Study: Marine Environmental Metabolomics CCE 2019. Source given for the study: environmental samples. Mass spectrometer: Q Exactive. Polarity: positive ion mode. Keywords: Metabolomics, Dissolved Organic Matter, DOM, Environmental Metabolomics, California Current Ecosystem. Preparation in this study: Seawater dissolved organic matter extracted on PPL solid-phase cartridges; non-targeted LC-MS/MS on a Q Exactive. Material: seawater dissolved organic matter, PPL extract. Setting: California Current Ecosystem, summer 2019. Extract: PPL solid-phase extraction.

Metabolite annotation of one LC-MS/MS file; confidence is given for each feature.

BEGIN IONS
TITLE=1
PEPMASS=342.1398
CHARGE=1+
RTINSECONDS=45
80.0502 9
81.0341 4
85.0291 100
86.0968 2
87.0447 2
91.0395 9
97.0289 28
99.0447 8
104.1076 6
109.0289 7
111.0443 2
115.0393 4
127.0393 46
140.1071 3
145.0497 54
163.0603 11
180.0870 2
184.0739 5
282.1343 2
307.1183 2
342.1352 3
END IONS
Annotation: C12H24NO10+; most likely C12H20O10 as [M+NH4]+. No structure assigned. Confidence 0.97.
Structure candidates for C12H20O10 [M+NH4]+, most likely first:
  bis-fructose 2',1:2,1'-dianhydride, OCC1OC2(COC3(CO2)OC(CO)C(O)C3O)C(O)C1O: 0.11
  OCC1OC(O)C(O)C(O)C1OC1OC2COC(C2O)C1O: 0.10
  OCC1OC2OCC3(OCC(O)C(O)C3O)OC2C(O)C1O: 0.10
  OCC1OC2OC3C(OC(CO)C(O)C3O)OC2C(O)C1O: 0.10
  OCC1OC2OCC3(OC(CO)C(O)C3O)OC2C(O)C1O: 0.09
  something else: 0.50
Annotated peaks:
  85.0291: C4H5O2+
  91.0395: C3H7O3+
  97.0289: C5H5O2+
  99.0447: C5H7O2+
  109.0289: C6H5O2+
  115.0393: C5H7O3+
  127.0393: C6H7O3+
  145.0497: C6H9O4+
  163.0603: C6H11O5+

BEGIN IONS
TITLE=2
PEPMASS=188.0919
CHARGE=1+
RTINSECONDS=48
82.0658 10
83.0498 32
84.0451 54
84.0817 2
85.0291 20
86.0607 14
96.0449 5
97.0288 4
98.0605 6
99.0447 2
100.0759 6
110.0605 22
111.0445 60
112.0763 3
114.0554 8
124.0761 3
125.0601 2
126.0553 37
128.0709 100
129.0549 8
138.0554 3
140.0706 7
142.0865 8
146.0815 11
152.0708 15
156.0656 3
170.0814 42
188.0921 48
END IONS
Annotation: Composition C8H14NO4+; not identified further. Confidence 1.00.
Annotated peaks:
  82.0658: C5H8N+
  83.0498: C5H7O+
  84.0451: C4H6NO+
  85.0291: C4H5O2+
  86.0607: C4H8NO+
  96.0449: C5H6NO+
  97.0288: C5H5O2+
  98.0605: C5H8NO+
  100.0759: C5H10NO+
  110.0605: C6H8NO+
  111.0445: C6H7O2+
  114.0554: C5H8NO2+
  126.0553: C6H8NO2+
  128.0709: C6H10NO2+
  129.0549: C6H9O3+
  140.0706: C7H10NO2+
  142.0865: C7H12NO2+
  146.0815: C6H12NO3+
  152.0708: C8H10NO2+
  170.0814: C8H12NO3+
  188.0921: precursor

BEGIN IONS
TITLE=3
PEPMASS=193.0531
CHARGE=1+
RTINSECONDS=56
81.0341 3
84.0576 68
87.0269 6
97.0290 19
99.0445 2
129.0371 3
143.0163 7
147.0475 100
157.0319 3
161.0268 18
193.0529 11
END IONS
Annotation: C7H13O4S+; most likely C7H12O4S as [M+H]+. No structure assigned. Confidence 0.94.
Annotated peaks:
  87.0269: C4H7S+
  97.0290: C5H5O2+
  143.0163: C6H7O2S+
  147.0475: C6H11O2S+
  161.0268: C6H9O3S+
  193.0529: precursor

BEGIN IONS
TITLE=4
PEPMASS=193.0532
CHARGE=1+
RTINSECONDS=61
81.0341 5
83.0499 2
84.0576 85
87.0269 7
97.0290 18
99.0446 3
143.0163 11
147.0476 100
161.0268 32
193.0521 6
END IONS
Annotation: C7H13O4S+; most likely C7H12O4S as [M+H]+. No structure assigned. Confidence 0.94.
Annotated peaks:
  81.0341: C5H5O+
  87.0269: C4H7S+
  97.0290: C5H5O2+
  143.0163: C6H7O2S+
  147.0476: C6H11O2S+
  161.0268: C6H9O3S+
  193.0521: precursor

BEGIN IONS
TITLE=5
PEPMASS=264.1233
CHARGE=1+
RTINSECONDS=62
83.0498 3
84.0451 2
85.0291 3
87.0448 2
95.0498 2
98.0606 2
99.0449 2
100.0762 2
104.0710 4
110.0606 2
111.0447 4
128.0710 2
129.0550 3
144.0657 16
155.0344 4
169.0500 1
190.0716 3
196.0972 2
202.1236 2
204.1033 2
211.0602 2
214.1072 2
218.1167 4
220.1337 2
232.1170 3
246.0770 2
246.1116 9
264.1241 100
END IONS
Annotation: Composition C14H18NO4+; not identified further. Confidence 1.00.
Annotated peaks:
  83.0498: C5H7O+
  84.0451: C4H6NO+
  85.0291: C4H5O2+
  87.0448: C4H7O2+
  95.0498: C6H7O+
  98.0606: C5H8NO+
  99.0449: C5H7O2+
  100.0762: C5H10NO+
  104.0710: C4H10NO2+
  110.0606: C6H8NO+
  111.0447: C6H7O2+
  128.0710: C6H10NO2+
  129.0550: C6H9O3+
  144.0657: C6H10NO3+
  155.0344: C7H7O4+
  169.0500: C8H9O4+
  196.0972: C10H14NO3+
  202.1236: C13H16NO+
  204.1033: C12H14NO2+
  214.1072: C10H16NO4+
  220.1337: C13H18NO2+
  264.1241: precursor

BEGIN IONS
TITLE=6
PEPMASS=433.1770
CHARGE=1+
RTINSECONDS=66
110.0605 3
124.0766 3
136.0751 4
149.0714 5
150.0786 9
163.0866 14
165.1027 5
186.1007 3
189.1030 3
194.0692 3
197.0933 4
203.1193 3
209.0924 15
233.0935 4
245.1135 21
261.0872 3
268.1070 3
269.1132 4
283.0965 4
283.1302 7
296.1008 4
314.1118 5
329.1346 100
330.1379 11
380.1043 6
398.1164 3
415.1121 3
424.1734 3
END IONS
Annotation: Unassigned.

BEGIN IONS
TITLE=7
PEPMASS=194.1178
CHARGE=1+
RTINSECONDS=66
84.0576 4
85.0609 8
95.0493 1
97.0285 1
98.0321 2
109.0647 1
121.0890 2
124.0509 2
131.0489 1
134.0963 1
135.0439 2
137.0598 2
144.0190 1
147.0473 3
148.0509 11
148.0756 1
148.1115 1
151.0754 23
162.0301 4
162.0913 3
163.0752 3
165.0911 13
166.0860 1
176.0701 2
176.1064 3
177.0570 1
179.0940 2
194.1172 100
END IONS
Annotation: C11H16NO2+; most likely C11H15NO2 as [M+H]+. No structure assigned. Confidence 0.90.
Structure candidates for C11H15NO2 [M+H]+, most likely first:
  7-methoxy-2-methyl-3,4-dihydro-1H-isoquinolin-6-ol, COc1cc2c(cc1O)CCN(C)C2: 0.21
  Corypalline, COc1cc2c(cc1O)CN(C)CC2: 0.15
  5-methoxy-2-methyl-3,4-dihydro-1H-isoquinolin-7-ol, COc1cc(O)cc2c1CCN(C)C2: 0.06
  n-methylsalsolinol, CC1c2cc(O)c(O)cc2CCN1C: 0.04
  something else: 0.54
Annotated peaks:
  95.0493: C6H7O+
  109.0647: C7H9O+
  121.0890: C8H11N+•
  131.0489: C9H7O+
  134.0963: C9H12N+
  135.0439: C8H7O2+
  137.0598: C8H9O2+
  148.0756: C9H10NO+
  151.0754: C9H11O2+
  162.0913: C10H12NO+
  163.0752: C10H11O2+
  165.0911: C10H13O2+
  166.0860: C9H12NO2+
  194.1172: precursor

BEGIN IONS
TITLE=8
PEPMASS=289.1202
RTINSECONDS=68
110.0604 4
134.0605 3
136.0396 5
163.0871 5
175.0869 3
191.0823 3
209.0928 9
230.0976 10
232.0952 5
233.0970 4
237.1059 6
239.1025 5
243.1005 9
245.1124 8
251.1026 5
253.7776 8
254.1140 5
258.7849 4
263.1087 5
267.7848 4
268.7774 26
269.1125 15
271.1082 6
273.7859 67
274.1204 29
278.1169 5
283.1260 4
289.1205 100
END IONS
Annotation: Unassigned.

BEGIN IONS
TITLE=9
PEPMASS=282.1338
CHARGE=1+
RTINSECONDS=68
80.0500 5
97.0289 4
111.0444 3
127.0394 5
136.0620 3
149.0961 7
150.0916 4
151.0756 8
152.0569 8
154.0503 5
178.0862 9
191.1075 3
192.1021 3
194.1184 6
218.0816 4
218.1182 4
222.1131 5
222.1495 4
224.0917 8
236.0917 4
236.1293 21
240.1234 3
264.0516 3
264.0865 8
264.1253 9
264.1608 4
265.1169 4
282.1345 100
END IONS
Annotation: C14H20NO5+; most likely C14H19NO5 as [M+H]+. No structure assigned. Confidence 0.90.
Annotated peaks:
  80.0500: C5H6N+
  97.0289: C5H5O2+
  111.0444: C6H7O2+
  127.0394: C6H7O3+
  149.0961: C10H13O+
  150.0916: C9H12NO+
  151.0756: C9H11O2+
  154.0503: C7H8NO3+
  178.0862: C10H12NO2+
  191.1075: C12H15O2+
  192.1021: C11H14NO2+
  194.1184: C11H16NO2+
  218.0816: C12H12NO3+
  218.1182: C13H16NO2+
  222.1131: C12H16NO3+
  224.0917: C11H14NO4+
  236.0917: C12H14NO4+
  236.1293: C13H18NO3+
  240.1234: C12H18NO4+
  282.1345: precursor

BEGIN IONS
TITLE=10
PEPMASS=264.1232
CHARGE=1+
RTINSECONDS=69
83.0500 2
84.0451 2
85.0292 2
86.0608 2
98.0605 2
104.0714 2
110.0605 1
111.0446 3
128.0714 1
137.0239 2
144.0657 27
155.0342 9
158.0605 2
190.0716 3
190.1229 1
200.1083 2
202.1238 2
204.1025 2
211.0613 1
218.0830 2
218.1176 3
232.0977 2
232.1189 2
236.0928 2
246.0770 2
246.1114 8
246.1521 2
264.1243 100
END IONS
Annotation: Composition C14H18NO4+; not identified further. Confidence 1.00.
Annotated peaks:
  83.0500: C5H7O+
  84.0451: C4H6NO+
  85.0292: C4H5O2+
  86.0608: C4H8NO+
  98.0605: C5H8NO+
  104.0714: C4H10NO2+
  110.0605: C6H8NO+
  111.0446: C6H7O2+
  128.0714: C6H10NO2+
  137.0239: C7H5O3+
  144.0657: C6H10NO3+
  155.0342: C7H7O4+
  158.0605: C10H8NO+
  190.1229: C12H16NO+
  200.1083: C13H14NO+
  202.1238: C13H16NO+
  204.1025: C12H14NO2+
  218.1176: C13H16NO2+
  232.0977: C13H14NO3+
  236.0928: C12H14NO4+
  264.1243: precursor

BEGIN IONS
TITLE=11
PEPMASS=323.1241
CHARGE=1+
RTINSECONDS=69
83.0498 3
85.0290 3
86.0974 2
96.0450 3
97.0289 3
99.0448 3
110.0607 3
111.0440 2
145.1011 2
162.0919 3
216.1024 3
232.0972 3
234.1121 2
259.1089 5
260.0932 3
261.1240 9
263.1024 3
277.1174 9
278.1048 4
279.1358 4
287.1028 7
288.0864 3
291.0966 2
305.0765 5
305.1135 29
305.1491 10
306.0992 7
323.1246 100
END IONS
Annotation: Composition C15H19N2O6+; not identified further. Confidence 1.00.
Annotated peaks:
  83.0498: C5H7O+
  85.0290: C4H5O2+
  86.0974: C5H12N+
  96.0450: C5H6NO+
  97.0289: C5H5O2+
  99.0448: C5H7O2+
  110.0607: C6H8NO+
  111.0440: C6H7O2+
  162.0919: C10H12NO+
  216.1024: C13H14NO2+
  232.0972: C13H14NO3+
  259.1089: C14H15N2O3+
  260.0932: C14H14NO4+
  261.1240: C14H17N2O3+
  279.1358: C14H19N2O4+
  287.1028: C15H15N2O4+
  305.1135: C15H17N2O5+
  306.0992: C15H16NO6+
  323.1246: precursor

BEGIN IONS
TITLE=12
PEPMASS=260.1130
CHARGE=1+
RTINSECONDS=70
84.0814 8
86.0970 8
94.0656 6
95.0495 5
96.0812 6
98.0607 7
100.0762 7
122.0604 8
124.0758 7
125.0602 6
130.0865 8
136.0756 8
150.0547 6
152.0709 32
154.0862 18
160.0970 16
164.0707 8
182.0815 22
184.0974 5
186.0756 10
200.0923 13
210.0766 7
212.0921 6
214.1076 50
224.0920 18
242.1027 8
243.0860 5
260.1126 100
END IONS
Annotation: C11H18NO6+; most likely C11H17NO6 as [M+H]+. No structure assigned. Confidence 0.95.
Annotated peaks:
  84.0814: C5H10N+
  86.0970: C5H12N+
  94.0656: C6H8N+
  95.0495: C6H7O+
  96.0812: C6H10N+
  98.0607: C5H8NO+
  100.0762: C5H10NO+
  122.0604: C7H8NO+
  124.0758: C7H10NO+
  125.0602: C7H9O2+
  130.0865: C6H12NO2+
  136.0756: C8H10NO+
  150.0547: C8H8NO2+
  152.0709: C8H10NO2+
  154.0862: C8H12NO2+
  160.0970: C7H14NO3+
  164.0707: C9H10NO2+
  182.0815: C9H12NO3+
  184.0974: C9H14NO3+
  200.0923: C9H14NO4+
  210.0766: C10H12NO4+
  212.0921: C10H14NO4+
  214.1076: C10H16NO4+
  224.0920: C11H14NO4+
  242.1027: C11H16NO5+
  260.1126: precursor
